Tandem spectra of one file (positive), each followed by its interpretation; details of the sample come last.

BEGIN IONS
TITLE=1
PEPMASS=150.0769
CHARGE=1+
71.0165 2
86.0601 5 C4H8NO+ (loss of CH2O2 + H2O)
104.0707 28 C4H10NO2+ (loss of CH2O2)
122.0813 100 C4H12NO3+ (loss of CO)
128.0194 12
132.0655 5 C5H10NO3+ (loss of H2O)
146.0300 4
END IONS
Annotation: Composition C5H12NO4+; not identified further. Estimated probability 0.98. Retention time: 0.5 min.
Ranked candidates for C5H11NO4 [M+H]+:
  0.09 N-(2,3,4-trihydroxybutyl)formamide, O=CNCC(O)C(O)CO
  0.04 O=CON(CCO)CCO (in silico)
  0.03 N-[1,3-dihydroxy-2-(hydroxymethyl)propan-2-yl]formamide, O=CNC(CO)(CO)CO
  0.84 something else

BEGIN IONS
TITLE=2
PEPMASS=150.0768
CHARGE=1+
77.9857 2
86.0602 5 C4H8NO+ (loss of CH2O2 + H2O)
104.0708 28 C4H10NO2+ (loss of CH2O2)
109.1266 2
122.0813 100 C4H12NO3+ (loss of CO)
128.0193 14
132.0651 4
146.0296 3
END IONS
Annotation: Composition C5H12NO4+; not identified further. Estimated probability 0.98. Retention time: 0.6 min.
Ranked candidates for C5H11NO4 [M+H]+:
  0.09 N-(2,3,4-trihydroxybutyl)formamide, O=CNCC(O)C(O)CO
  0.04 O=CON(CCO)CCO (in silico)
  0.03 N-[1,3-dihydroxy-2-(hydroxymethyl)propan-2-yl]formamide, O=CNC(CO)(CO)CO
  0.84 something else

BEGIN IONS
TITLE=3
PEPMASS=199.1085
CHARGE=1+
66.9357 6
73.0814 6
83.9092 6
90.0118 11
111.1169 11 C8H15+ (loss of CN2O3)
118.8866 6
125.0711 40 C6H9N2O+ (loss of C3H6O2)
125.9050 7
143.8693 6
153.1024 100 C8H13N2O+ (loss of CH2O2)
END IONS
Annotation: C9H15N2O3+; most likely C9H14N2O3 as [M+H]+. No structure assigned. Estimated probability 0.98. Retention time: 1.6 min.

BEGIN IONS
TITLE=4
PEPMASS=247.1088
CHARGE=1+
130.0658 10 C9H8N+ indolylmethyl (quinolinium)
159.0924 8 C10H11N2+ tryptophan immonium
183.0926 4 C12H11N2+ (loss of CH2O2 + H2O)
187.0873 8 C11H11N2O+ (loss of C2H4O2)
188.0715 22 C11H10NO2+ (loss of C2H5NO)
201.1030 100 C12H13N2O+ (loss of CH2O2)
205.0980 31 C11H13N2O2+ (loss of C2H2O)
211.0872 5 C13H11N2O+ (loss of 2 H2O)
END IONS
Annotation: [M+H]+ of N-Acetyltryptophan (C13H14N2O3); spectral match. CC(=O)NC(Cc1c[nH]c2ccccc12)C(=O)O. Retention time: 7.1 min.

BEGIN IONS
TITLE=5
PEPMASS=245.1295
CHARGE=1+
87.8917 5
90.0089 5
120.0814 100 C8H10N+
121.0846 7
131.0500 7 C9H7O+
181.0981 5 C9H13N2O2+ (loss of C5H4)
201.2025 5
207.8096 7
217.1344 52 C13H17N2O+ (loss of CO)
245.1295 12 precursor
END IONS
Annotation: [M+H]+ of C14H16N2O2: cyclo(L-Phe-D-Pro), O=C1NC(Cc2ccccc2)C(=O)N2CCCC12, or an isomer much like it. Estimated probability 0.92. Retention time: 7.3 min.
Ranked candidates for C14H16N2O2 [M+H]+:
  0.92 cyclo(L-Phe-D-Pro), O=C1NC(Cc2ccccc2)C(=O)N2CCCC12
  0.08 something else

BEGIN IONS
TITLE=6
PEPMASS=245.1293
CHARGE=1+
70.0653 2
120.0814 100 C8H10N+
125.8978 2
131.0497 5 C9H7O+
172.1124 4
200.1076 4
207.8143 3
217.1345 59 C13H17N2O+ (loss of CO)
245.1293 16 precursor
END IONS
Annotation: Composition C14H17N2O2+; not identified further. Estimated probability 1.00. Retention time: 7.4 min.

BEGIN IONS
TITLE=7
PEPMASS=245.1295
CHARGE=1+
70.0655 2
120.0814 100 C8H10N+
131.0499 5 C9H7O+
172.1128 4 C12H14N+ (loss of C2H3NO2)
200.1079 3
217.1344 61 C13H17N2O+ (loss of CO)
245.1293 17 precursor
END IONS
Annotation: [M+H]+ of C14H16N2O2: cyclo(L-Phe-D-Pro), O=C1NC(Cc2ccccc2)C(=O)N2CCCC12, or an isomer much like it. Estimated probability 0.96. Retention time: 7.4 min.
Ranked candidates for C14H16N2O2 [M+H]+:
  0.96 cyclo(L-Phe-D-Pro), O=C1NC(Cc2ccccc2)C(=O)N2CCCC12
  0.04 something else

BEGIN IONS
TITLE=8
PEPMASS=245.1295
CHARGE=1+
70.0656 2
120.0814 100 C8H10N+
121.0848 7
131.0499 5 C9H7O+
172.1129 3
200.1079 4
217.1345 61 C13H17N2O+ (loss of CO)
218.1378 7
245.1295 12 precursor
END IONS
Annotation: [M+H]+ of C14H16N2O2: cyclo(L-Phe-D-Pro), O=C1NC(Cc2ccccc2)C(=O)N2CCCC12, or an isomer much like it. Estimated probability 0.96. Retention time: 7.5 min.
Ranked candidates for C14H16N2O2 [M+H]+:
  0.96 cyclo(L-Phe-D-Pro), O=C1NC(Cc2ccccc2)C(=O)N2CCCC12
  0.04 something else

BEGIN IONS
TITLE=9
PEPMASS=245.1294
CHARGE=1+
70.0655 3
120.0814 100 C8H10N+
121.0848 8
131.0498 4 C9H7O+
172.1127 3
200.1076 3
217.1343 59 C13H17N2O+ (loss of CO)
218.1378 6
245.1294 15 precursor
END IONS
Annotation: Composition C14H17N2O2+; not identified further. Likely class: Carboxylic acids and derivatives. Estimated probability 1.00. Retention time: 7.7 min.

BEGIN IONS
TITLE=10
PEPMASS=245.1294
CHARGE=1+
120.0815 10 C8H10N+
121.0848 12
130.0658 8 C9H8N+
159.0925 10 C10H11N2+ (loss of C4H6O2)
187.0873 10 C11H11N2O+ (loss of C3H6O)
188.0715 22 C11H10NO2+ (loss of C3H7N)
201.1030 100 C12H13N2O+ (loss of C2H4O)
205.0980 28 C11H13N2O2+ (loss of C3H4)
211.0873 6 C13H11N2O+ (loss of CH6O)
218.1376 12
END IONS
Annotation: Composition C14H17N2O2+; not identified further. Estimated probability 0.99. Retention time: 7.7 min.

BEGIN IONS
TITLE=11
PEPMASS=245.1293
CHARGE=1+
120.0815 9 C8H10N+
121.0849 10
130.0659 10 C9H8N+
159.0925 10 C10H11N2+ (loss of C4H6O2)
187.0872 8 C11H11N2O+ (loss of C3H6O)
188.0715 21 C11H10NO2+ (loss of C3H7N)
201.1030 100 C12H13N2O+ (loss of C2H4O)
205.0981 33 C11H13N2O2+ (loss of C3H4)
206.0343 4
218.1380 9
END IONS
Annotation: Composition C14H17N2O2+; not identified further. Estimated probability 0.99. Retention time: 7.7 min.

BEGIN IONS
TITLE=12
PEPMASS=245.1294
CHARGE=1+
79.0424 7
90.0100 8
120.0815 100 C8H10N+
125.8864 7
131.0500 9 C9H7O+
159.1999 7
181.0979 9 C9H13N2O2+ (loss of C5H4)
207.8138 10
217.1343 51 C13H17N2O+ (loss of CO)
245.1291 10 precursor
END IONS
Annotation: [M+H]+ of C14H16N2O2: cyclo(L-Phe-D-Pro), O=C1NC(Cc2ccccc2)C(=O)N2CCCC12, or an isomer much like it. Estimated probability 0.91. Retention time: 8.5 min.
Ranked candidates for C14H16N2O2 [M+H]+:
  0.91 cyclo(L-Phe-D-Pro), O=C1NC(Cc2ccccc2)C(=O)N2CCCC12
  0.09 something else

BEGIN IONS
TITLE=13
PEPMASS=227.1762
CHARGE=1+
71.0170 3
86.0969 15 C5H12N+
90.0088 3
154.1598 30 C10H20N+ (loss of C2H3NO2)
169.0852 3
180.2066 3
182.1547 83 C11H20NO+ (loss of CH3NO)
199.1813 100 C11H23N2O+ (loss of CO)
207.8208 5
222.0438 3
END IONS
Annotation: C12H23N2O2+; most likely C12H22N2O2 as [M+H]+. No structure assigned. Estimated probability 0.98. Retention time: 9.9 min.
Ranked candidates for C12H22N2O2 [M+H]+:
  0.28 Cyclo(L-leucyl-leucyl), CC(C)CC1NC(=O)C(CC(C)C)NC1=O
  0.14 Cyclo-(Leu-Ile), CCC(C)C1N=C(O)C(CC(C)C)N=C1O
  0.07 cyclo(L-isoleucyl-isoleucyl), CCC(C)C1NC(=O)C(C(C)CC)NC1=O
  0.51 something else

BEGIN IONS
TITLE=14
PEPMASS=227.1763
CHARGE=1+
86.0970 14 C5H12N+
90.0083 2
98.0968 3
128.1073 2
154.1598 28 C10H20N+ (loss of C2H3NO2)
182.1547 87 C11H20NO+ (loss of CH3NO)
199.1812 100 C11H23N2O+ (loss of CO)
207.8140 3
227.1753 3 precursor
END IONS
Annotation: C12H23N2O2+; most likely C12H22N2O2 as [M+H]+. No structure assigned. Likely class: Carboxylic acids and derivatives. Estimated probability 0.99. Retention time: 9.9 min.
Ranked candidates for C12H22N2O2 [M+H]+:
  0.28 Cyclo(L-leucyl-leucyl), CC(C)CC1NC(=O)C(CC(C)C)NC1=O
  0.14 Cyclo-(Leu-Ile), CCC(C)C1N=C(O)C(CC(C)C)N=C1O
  0.07 cyclo(L-isoleucyl-isoleucyl), CCC(C)C1NC(=O)C(C(C)CC)NC1=O
  0.51 something else

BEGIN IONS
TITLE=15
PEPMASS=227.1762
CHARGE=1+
86.0970 13 C5H12N+
90.0095 2
128.1076 7 C7H14NO+ (loss of C5H9NO)
154.1597 24 C10H20N+ (loss of C2H3NO2)
182.1546 94 C11H20NO+ (loss of CH3NO)
199.1812 100 C11H23N2O+ (loss of CO)
207.8144 2
227.1760 3 precursor
END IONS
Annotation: C12H23N2O2+; most likely C12H22N2O2 as [M+H]+. No structure assigned. Estimated probability 0.99. Retention time: 9.9 min.
Ranked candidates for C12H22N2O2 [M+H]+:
  0.28 Cyclo(L-leucyl-leucyl), CC(C)CC1NC(=O)C(CC(C)C)NC1=O
  0.14 Cyclo-(Leu-Ile), CCC(C)C1N=C(O)C(CC(C)C)N=C1O
  0.07 cyclo(L-isoleucyl-isoleucyl), CCC(C)C1NC(=O)C(C(C)CC)NC1=O
  0.51 something else

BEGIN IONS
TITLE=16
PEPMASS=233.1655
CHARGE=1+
71.0168 5
86.0971 7 C5H12N+
90.0088 5
110.1375 4
120.0814 65 C8H10N+
162.8120 4
188.1441 100 C13H18N+ (loss of CH3NO)
207.8197 6
227.8175 4
227.8741 4
END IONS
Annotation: Composition C14H21N2O+; not identified further. Estimated probability 0.99. Retention time: 10.7 min.

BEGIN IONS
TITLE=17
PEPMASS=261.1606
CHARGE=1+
114.0920 26 C6H12NO+
120.0814 8 C8H10N+
129.0703 10 C10H9+
144.0814 12 C10H10N+
146.0971 100 C10H12N+
176.0715 10 C10H10NO2+ (loss of C5H11N)
190.0872 19 C11H12NO2+ (loss of C4H9N)
200.1442 14 C14H18N+ (loss of CH3NO2)
215.1551 36 C14H19N2+ (loss of CH2O2)
217.1707 32 C14H21N2+ (loss of CO2)
END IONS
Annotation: Level 4: C15H21N2O2+. Retention time: 12.3 min.

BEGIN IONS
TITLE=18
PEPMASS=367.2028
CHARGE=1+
157.1019 4 C12H13+
174.1284 56 C12H16N+
175.1319 7
207.8120 3
222.1292 6
268.1342 100 C17H18NO2+ (loss of C5H9NO)
269.1377 8
284.0674 8
321.1975 7 C21H25N2O+ (loss of CH2O2)
329.7128 3
END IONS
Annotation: C22H27N2O3+; most likely C22H26N2O3 as [M+H]+. No structure assigned. Likely class: Carboxylic acids and derivatives. Estimated probability 0.97. Retention time: 16.0 min.
Ranked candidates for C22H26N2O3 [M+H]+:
  0.11 O=C(O)C(Cc1ccccc1)NC(Cc1ccccc1)C(=O)N1CCCC1 (in silico)
  0.05 CC(C)C(N)C(=O)N1Cc2ccccc2CC1C(=O)OCc1ccccc1
  0.84 something else

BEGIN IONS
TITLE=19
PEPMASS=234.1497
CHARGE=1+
86.0970 6 C5H12N+
90.0134 4
105.0704 5 C8H9+
120.0815 4 C8H10N+
132.0815 20 C9H10N+
178.0868 9 C10H12NO2+ (loss of C4H8)
188.1441 100 C13H18N+ (loss of CH2O2)
189.1468 4
206.1547 12 C13H20NO+ (loss of CO)
207.8068 6
END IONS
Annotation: Composition C14H20NO2+; not identified further. Estimated probability 0.99. Retention time: 17.6 min.

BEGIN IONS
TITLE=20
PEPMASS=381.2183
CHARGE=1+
90.0146 3
101.9363 3
176.8406 3
188.1441 37 C13H18N+
189.1479 4
207.7957 4
222.1278 4
268.1342 100 C17H18NO2+
269.1369 7
284.0668 10
END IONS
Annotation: C23H29N2O3+; most likely C23H28N2O3 as [M+H]+. No structure assigned. Likely class: Carboxylic acids and derivatives. Estimated probability 0.92. Retention time: 18.0 min.

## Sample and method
Organism listed for the study: Actinobacteria
Study: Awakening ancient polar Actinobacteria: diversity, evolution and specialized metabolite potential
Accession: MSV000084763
